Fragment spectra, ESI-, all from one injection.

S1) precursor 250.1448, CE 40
118.0731 2
166.0549 4
176.8111 2
178.0510 11 C9H8NO3- loss of C5H12
179.0589 5 C9H9NO3-•
218.1177 3 C13H16NO2- loss of CH4O
232.8614 2
250.1449 100 C14H20NO3- (precursor)
Likely formula C14H21NO3 ([M-H]-, ion C14H20NO3-). Confidence 0.91. Eluted at 268 s.

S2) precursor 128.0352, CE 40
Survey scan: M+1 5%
57.0342 3 C3H5O- loss of C2HNO2
67.0189 4 C4H3O- loss of CH3NO2
73.0377 1
82.0298 2 C4H4NO- loss of CH2O2
84.0452 1 C4H6NO- loss of CO2
100.0388 2
128.0352 100 C5H6NO3- (precursor)
Composition C5H6NO3-; not identified further. Likely class: Carboxylic acids and derivatives. Confidence 1.00. Eluted at 261 s.

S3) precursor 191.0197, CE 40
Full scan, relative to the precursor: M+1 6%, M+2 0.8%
57.0343 48 C3H5O-
67.0188 14 C4H3O-
67.9458 3
71.0138 39 C3H3O2-
73.0297 3
85.0293 26 C4H5O2-
99.0087 55 C4H3O3- loss of C2H4O4
99.9257 3
115.9207 4
129.0193 100 C5H5O4- loss of CH2O3
191.0193 4 C6H7O7- (precursor)
Likely formula C6H8O7 ([M-H]-, ion C6H7O7-). Confidence 1.00. Eluted at 265 s.
Ranked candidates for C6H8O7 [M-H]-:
  30% Citric acid, O=C(O)CC(O)(CC(=O)O)C(=O)O
  8% O=C(O)C1(O)C(=O)OC(CO)C1O
  7% Isocitric acid, O=C(O)CC(C(=O)O)C(O)C(=O)O
  6% galactaro-1,5-lactone, O=C1OC(C(=O)O)C(O)C(O)C1O
  3% O=C(O)C(O)C1OC(O)C(=O)C1O (in silico)
  46% not listed

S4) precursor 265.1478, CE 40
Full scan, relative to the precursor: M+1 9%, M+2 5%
79.9570 3
96.9600 100 HO4S-
179.0536 2
265.1473 95 C12H25O4S- (precursor)
Likely formula C12H26O4S ([M-H]-, ion C12H25O4S-). Likely class: Organic sulfuric acids and derivatives. Confidence 0.95. Eluted at 264 s.
Ranked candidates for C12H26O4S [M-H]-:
  30% Dodecyl sulfate, CCCCCCCCCCCCOS(=O)(=O)O
  6% dodecan-5-yl hydrogen sulfate, CCCCCCCC(CCCC)OS(=O)(=O)O
  6% dodecan-6-yl hydrogen sulfate, CCCCCCC(CCCCC)OS(=O)(=O)O
  4% 7-methylundecyl hydrogen sulfate, CCCCC(C)CCCCCCOS(=O)(=O)O
  54% not listed

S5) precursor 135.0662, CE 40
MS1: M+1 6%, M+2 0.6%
55.0187 27 C3H3O- loss of C2H8O3
69.0345 36 C4H5O- loss of CH6O3
71.0138 6 C3H3O2- loss of C2H8O2
85.0292 17 C4H5O2- loss of CH6O2
87.0451 100 C4H7O2- loss of CH4O2
93.0343 7
99.9255 8
107.0362 9
107.0504 9
108.0325 10
108.0402 22
109.9419 78
Composition C5H11O4-; not identified further. Confidence 0.96. Eluted at 261 s.
Ranked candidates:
  20% Pentaerythritol, OCC(CO)(CO)CO as [M-H]-
  6% 1,4-Butanediol, OCCCCO as [M+HCOO]-
  3% 2-Methylerythritol, CC(O)(CO)C(O)CO as [M-H]-
  71% not listed

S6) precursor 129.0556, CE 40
57.0344 85 C3H5O- loss of C3H4O2
59.0135 19 C2H3O2- loss of C4H6O
67.0189 100 C4H3O- loss of C2H6O2
85.0293 37 C4H5O2- loss of C2H4O
91.0112 17
97.9583 17
115.0087 16
129.0559 37 C6H9O3- (precursor)
Composition C6H9O3-; not identified further. Confidence 1.00. Eluted at 262 s.

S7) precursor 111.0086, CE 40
55.0187 32 C3H3O- loss of C2O2
78.9588 18
81.0222 10
83.0138 100 C4H3O2- loss of CO
83.0500 12
111.0088 25 C5H3O3- (precursor)
Likely formula C5H4O3 ([M-H]-, ion C5H3O3-). Confidence 0.98. Eluted at 249 s.
Ranked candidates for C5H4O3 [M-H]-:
  7% 2-hydroxyfuran-3-carbaldehyde, O=Cc1ccoc1O
  6% 4-hydroxyfuran-2-carbaldehyde, O=Cc1cc(O)co1
  6% 3-hydroxyfuran-2-carbaldehyde, O=Cc1occc1O
  6% 3-hydroxy-2H-pyran-2-one, O=c1occcc1O
  3% 5-hydroxycyclopent-3-ene-1,2-dione, O=C1C=CC(O)C1=O (in silico)
  72% not listed

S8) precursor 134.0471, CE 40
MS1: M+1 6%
57.0301 1
92.0254 4 C4H2N3- loss of CH2N2
107.0362 21 C4H3N4- loss of HCN
134.0472 100 C5H4N5- (precursor)
Composition C5H4N5-; not identified further. Possibly formed in the source. Confidence 1.00. Eluted at 250 s.

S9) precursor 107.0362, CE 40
64.0064 7
65.0144 68 C3HN2- loss of CH2N2
66.0096 4
97.9315 4
99.9256 19
107.0363 100 C4H3N4- (precursor)
Composition C4H3N4-; not identified further. Possibly formed in the source. Confidence 1.00. Eluted at 263 s.

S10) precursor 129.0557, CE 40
50.0085 6
55.0185 13 C3H3O- loss of C3H6O2
57.0344 87 C3H5O- loss of C3H4O2
59.0136 20 C2H3O2- loss of C4H6O
67.0188 100 C4H3O- loss of C2H6O2
83.0138 7 C4H3O2- loss of C2H6O
83.0498 10 C5H7O- loss of CH2O2
85.0293 34 C4H5O2- loss of C2H4O
85.0659 16 C5H9O- loss of CO2
111.0450 17 C6H7O2- loss of H2O
129.0561 34 C6H9O3- (precursor)
Composition C6H9O3-; not identified further. Confidence 1.00. Eluted at 251 s.

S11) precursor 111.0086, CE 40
55.0187 46 C3H3O- loss of C2O2
59.9236 7
78.9591 9
81.0216 8
83.0137 100 C4H3O2- loss of CO
83.0500 14
111.0087 31 C5H3O3- (precursor)
Likely formula C5H4O3 ([M-H]-, ion C5H3O3-). Confidence 0.98. Eluted at 271 s.
Ranked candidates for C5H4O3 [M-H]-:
  7% 2-hydroxyfuran-3-carbaldehyde, O=Cc1ccoc1O
  6% 4-hydroxyfuran-2-carbaldehyde, O=Cc1cc(O)co1
  6% 3-hydroxyfuran-2-carbaldehyde, O=Cc1occc1O
  6% 3-hydroxy-2H-pyran-2-one, O=c1occcc1O
  3% 5-hydroxycyclopent-3-ene-1,2-dione, O=C1C=CC(O)C1=O (in silico)
  72% not listed

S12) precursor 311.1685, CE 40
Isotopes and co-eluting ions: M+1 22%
58.9967 3 C2H3S-
99.9261 2
152.8153 2
183.0119 48 C8H7O3S-
184.0192 6 C8H8O3S-•
197.0284 3 C9H9O3S-
311.1687 100 C17H27O3S- (precursor)
Likely formula C17H28O3S ([M-H]-, ion C17H27O3S-). Likely class: Benzene and substituted derivatives. Confidence 0.98. Eluted at 266 s.
Ranked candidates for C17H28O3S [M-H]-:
  13% 4-undecan-3-ylbenzenesulfonic acid, CCCCCCCCC(CC)c1ccc(S(=O)(=O)O)cc1
  11% 4-undecan-6-ylbenzenesulfonic acid, CCCCCC(CCCCC)c1ccc(S(=O)(=O)O)cc1
  7% C11-LAS, CCCCCCC(CCCC)c1ccc(S(=O)(=O)O)cc1
  7% 4-undecan-2-ylbenzenesulfonic acid, CCCCCCCCCC(C)c1ccc(S(=O)(=O)O)cc1
  62% not listed

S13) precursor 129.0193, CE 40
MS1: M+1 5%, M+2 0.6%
57.0342 86 C3H5O- loss of C2O3
67.0186 100 C4H3O- loss of CH2O3
85.0291 31 C4H5O2- loss of CO2
Composition C5H5O4-; not identified further. Confidence 1.00. Eluted at 261 s.

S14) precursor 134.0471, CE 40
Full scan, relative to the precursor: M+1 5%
57.0289 1
92.0253 4 C4H2N3- loss of CH2N2
107.0362 19 C4H3N4- loss of HCN
134.0472 100 C5H4N5- (precursor)
Composition C5H4N5-; not identified further. Possibly formed in the source. Confidence 1.00. Eluted at 260 s.

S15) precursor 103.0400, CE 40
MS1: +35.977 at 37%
57.0344 100 C3H5O- loss of CH2O2
59.0134 26 C2H3O2- loss of C2H4O
59.0246 17
71.0503 21
73.0294 44 C3H5O2- loss of CH2O
103.0399 70 C4H7O3- (precursor)
Composition C4H7O3-; not identified further. Confidence 1.00. Eluted at 254 s.

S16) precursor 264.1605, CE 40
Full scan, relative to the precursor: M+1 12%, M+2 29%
58.0304 3 C2H4NO-
82.9676 4
178.0510 64 C9H8NO3- loss of C6H14
179.0589 5
192.0671 5 C10H10NO3- loss of C5H12
195.8858 5
264.1606 100 C15H22NO3- (precursor)
Likely formula C15H23NO3 ([M-H]-, ion C15H22NO3-). Confidence 0.98. Eluted at 260 s.

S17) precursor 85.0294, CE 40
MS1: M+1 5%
55.0187 35 C3H3O- loss of CH2O
57.0344 9 C3H5O- loss of CO
85.0295 100 C4H5O2- (precursor)
Likely formula C4H6O2 ([M-H]-, ion C4H5O2-). Confidence 0.99. Eluted at 270 s.
Ranked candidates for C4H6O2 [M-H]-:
  12% Methacrylic acid, C=C(C)C(=O)O
  12% 1,4-Butynediol, OCC#CCO
  12% Crotonic acid, CC=CC(=O)O
  7% buta-2,3-diene-1,2-diol, C=C=C(O)CO
  5% Cyclopropane carboxylic acid, O=C(O)C1CC1
  52% not listed

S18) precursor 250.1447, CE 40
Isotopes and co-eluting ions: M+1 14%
78.0292 2
93.0341 2 C6H5O-
93.9823 1
106.0568 2
178.0508 14 C9H8NO3- loss of C5H12
179.0583 4 C9H9NO3-•
194.0773 2
218.1191 4 C13H16NO2- loss of CH4O
234.1126 3 C13H16NO3- loss of CH4
250.1450 100 C14H20NO3- (precursor)
Likely formula C14H21NO3 ([M-H]-, ion C14H20NO3-). Confidence 0.92. Eluted at 257 s.

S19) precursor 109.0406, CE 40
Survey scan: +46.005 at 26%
58.0295 12
67.0300 100 C3H3N2- loss of C2H2O
68.0141 14 C3H2NO- loss of C2H3N
82.0297 27 C4H4NO- loss of HCN
90.9234 12
96.1247 9
99.9256 17
109.0404 73 C5H5N2O- (precursor)
Likely formula C5H6N2O ([M-H]-, ion C5H5N2O-). Confidence 0.95. Eluted at 250 s.
Ranked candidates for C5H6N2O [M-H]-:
  30% 1-Acetylimidazole, CC(=O)n1ccnc1
  10% 1-acetylaziridine-2-carbonitrile, CC(=O)N1CC1C#N
  7% N-[(Z)-2-cyanoethenyl]acetamide, CC(=O)NC=CC#N
  4% N-(1-cyanoethenyl)acetamide, C=C(C#N)NC(C)=O
  49% not listed

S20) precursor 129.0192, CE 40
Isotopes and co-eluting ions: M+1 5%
57.0343 94 C3H5O- loss of C2O3
59.0136 23 C2H3O2- loss of C3H2O2
67.0188 100 C4H3O- loss of CH2O3
85.0296 28 C4H5O2- loss of CO2
Composition C5H5O4-; not identified further. Confidence 1.00. Eluted at 251 s.

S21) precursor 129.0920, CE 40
57.0343 16 C3H5O- loss of C4H8O
59.0135 4 C2H3O2- loss of C5H10
67.0189 17 C4H3O- loss of C3H10O
85.0295 4 C4H5O2- loss of C3H8
102.1082 3
129.0921 100 C7H13O2- (precursor)
Likely formula C7H14O2 ([M-H]-, ion C7H13O2-). Likely class: Fatty Acyls. Confidence 0.97. Eluted at 266 s.

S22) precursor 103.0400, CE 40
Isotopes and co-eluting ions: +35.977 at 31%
57.0343 100 C3H5O- loss of CH2O2
59.0136 17 C2H3O2- loss of C2H4O
59.0498 15 C3H7O- loss of CO2
71.0499 16
85.0293 17 C4H5O2- loss of H2O
101.0245 13
103.0399 49 C4H7O3- (precursor)
Composition C4H7O3-; not identified further. Confidence 1.00. Eluted at 265 s.

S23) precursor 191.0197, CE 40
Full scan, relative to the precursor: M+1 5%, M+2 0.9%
57.0343 48 C3H5O-
67.0187 13
71.0138 45 C3H3O2-
73.0294 5 C3H5O2-
83.0138 2 C4H3O2-
85.0295 23 C4H5O2-
99.0087 57 C4H3O3- loss of C2H4O4
99.9261 5
101.0245 4 C4H5O3- loss of C2H2O4
129.0193 100 C5H5O4- loss of CH2O3
191.0201 6 C6H7O7- (precursor)
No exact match. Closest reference: Hydroxycitric acid lactone, O=C1CC(O)(C(=O)O)C(C(=O)O)O1 ([M-H]- 189.0041), shifted by +2.0157 (+H2). Likely C6H8O7, observed as [M-H]-. Suggests two more hydrogens (a reduced form). Treat the relationship as a lead only. Eluted at 254 s.

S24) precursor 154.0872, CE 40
52.0191 3 C3H2N-
68.0505 3 C4H6N- loss of C4H6O2
110.0604 4 C6H8NO- loss of C2H4O
127.0769 4 C7H11O2- loss of HCN
154.0872 100 C8H12NO2- (precursor)
Likely formula C8H13NO2 ([M-H]-, ion C8H12NO2-). Confidence 0.92. Eluted at 253 s.

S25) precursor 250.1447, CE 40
61.0087 1
93.0344 2 C6H5O-
134.9875 2
137.0256 2
141.1507 2
178.0508 11 C9H8NO3- loss of C5H12
179.0588 5 C9H9NO3-•
218.1192 4 C13H16NO2- loss of CH4O
250.1451 100 C14H20NO3- (precursor)
Likely formula C14H21NO3 ([M-H]-, ion C14H20NO3-). Confidence 0.90. Eluted at 246 s.

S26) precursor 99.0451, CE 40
55.0185 17 C3H3O- loss of C2H4O
57.0342 100 C3H5O- loss of C2H2O
71.0136 55 C3H3O2- loss of C2H4
80.9631 20
99.0451 100 C5H7O2- (precursor)
Likely formula C5H8O2 ([M-H]-, ion C5H7O2-). Confidence 0.97. Eluted at 255 s.
Ranked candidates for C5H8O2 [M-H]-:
  26% penta-1,4-diene-2,4-diol, C=C(O)CC(=C)O
  14% Cyclobutanecarboxylic acid, O=C(O)C1CCC1
  3% Allyl acetate, C=CCOC(C)=O
  57% not listed

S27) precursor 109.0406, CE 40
58.0296 19
67.0301 100 C3H3N2- loss of C2H2O
68.0141 15 C3H2NO- loss of C2H3N
82.0298 31 C4H4NO- loss of HCN
86.1236 6
90.9235 14
101.9237 9
109.0405 99 C5H5N2O- (precursor)
Likely formula C5H6N2O ([M-H]-, ion C5H5N2O-). Confidence 0.96. Eluted at 263 s.
Ranked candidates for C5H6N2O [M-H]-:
  30% 1-Acetylimidazole, CC(=O)n1ccnc1
  10% 1-acetylaziridine-2-carbonitrile, CC(=O)N1CC1C#N
  7% N-[(Z)-2-cyanoethenyl]acetamide, CC(=O)NC=CC#N
  4% N-(1-cyanoethenyl)acetamide, C=C(C#N)NC(C)=O
  49% not listed

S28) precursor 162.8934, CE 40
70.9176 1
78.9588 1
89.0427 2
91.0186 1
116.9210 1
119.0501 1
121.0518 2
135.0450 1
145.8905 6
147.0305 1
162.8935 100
Unknown. Eluted at 251 s.

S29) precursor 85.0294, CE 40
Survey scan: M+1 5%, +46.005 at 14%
55.0187 20 C3H3O- loss of CH2O
57.0344 16 C3H5O- loss of CO
85.0295 100 C4H5O2- (precursor)
Likely formula C4H6O2 ([M-H]-, ion C4H5O2-). Confidence 0.99. Eluted at 260 s.
Ranked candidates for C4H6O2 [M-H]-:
  33% Methacrylic acid, C=C(C)C(=O)O
  14% Crotonic acid, CC=CC(=O)O
  53% not listed

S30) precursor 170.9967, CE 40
59.0134 7 C2H3O2-
71.0501 4
83.0502 3
96.9600 57 HO4S- loss of C3H6O2
99.0820 3
109.0656 5
127.0763 36
127.1126 7
153.0913 3
170.9969 100 C3H7O6S- (precursor)
Composition C3H7O6S-; not identified further. Likely class: Organic sulfuric acids and derivatives. Confidence 0.91. Eluted at 257 s.

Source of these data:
Mass spectrometer: Thermo Q Exactive HF-X Orbitrap
This injection: method: data-dependent MS/MS, negative mode; run type: pooled QC; chromatography: HILIC; SeQuant ZIC- pHILIC (150 x 2.1mm,5um); material: Brain
Project: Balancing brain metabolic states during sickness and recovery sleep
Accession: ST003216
